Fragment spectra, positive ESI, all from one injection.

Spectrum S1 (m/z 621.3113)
57.0695 146 C4H9+
213.1648 43
215.1426 129 C15H19O+
223.0517 231 C11H12O3P+
243.1724 49 C17H23O+
271.2045 207 C19H27O+
279.1137 314 C15H20O3P+
335.1762 176
397.0614 53
433.1518 145 C19H31O7P2+
453.1227 362 C21H27O7P2+
509.1858 999 C25H35O7P2+
565.2466 202 C29H43O7P2+ (C4H8 lost)
621.3100 879 C33H51O7P2+ (precursor)
Which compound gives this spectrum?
Likely formula C33H50O7P2 ([M+H]+, ion C33H51O7P2+). Likely class: Benzene and substituted derivatives. (p = 0.95). RT = 3.6 min.
Possible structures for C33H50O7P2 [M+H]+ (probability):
- CC(C)(C)c1ccc(OP2OCC3(CO2)COP(=O)(Oc2ccc(C(C)(C)C)cc2C(C)(C)C)OC3)c(C(C)(C)C)c1 (30%)
- CC(C)(C)c1ccc(OP2(=O)OCC3(CO2)COP(=O)(c2ccc(C(C)(C)C)cc2C(C)(C)C)OC3)c(C(C)(C)C)c1 (in silico) (4%)
- other (66%)

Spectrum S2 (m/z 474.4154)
57.0321 46
57.0691 182 C4H9+
67.0542 76 C5H7+
71.0861 135 C5H11+
81.0734 34
83.0862 65 C6H11+
85.1020 92
89.0573 26
95.0854 228 C7H11+
109.1001 191 C8H13+
183.1738 91 C12H23O+
201.1863 32
257.2101 999 C15H29O3+
439.3779 182 C27H51O4+ (H2O + NH3 lost)
Annotation?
Lipid: DG 12:0_12:0 (C27H52O5, [M+NH4]+). RT = 4.3 min

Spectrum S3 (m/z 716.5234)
85.1035 24
87.8896 23
111.1123 34
134.1051 55
176.0388 26
184.0719 247 C5H15NO4P+
184.1290 32
306.2682 29
309.2455 39
337.2687 30
575.5026 999 C37H67O4+
575.6335 68
575.7336 44
576.4916 125
Which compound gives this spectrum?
Ion formula C39H75NO8P+; adduct and structure open. Likely class: Glycerophospholipids. (p = 1.00). RT = 5.3 min

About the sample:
Preparation in this study: Urine frozen at -80 C; analysed by Q-TOF LC-MS/MS in positive mode; pooled group samples injected at two volumes.
Method: Q-TOF LC-MS/MS positive mode
Run type: pooled QC
Project: Metabolomics Workbench ST000329 - GNPS - Minimal change disease and focal segmental sclerosis in urine
Tags: Metabolomics Workbench, ST000329, Metabolomics
MassIVE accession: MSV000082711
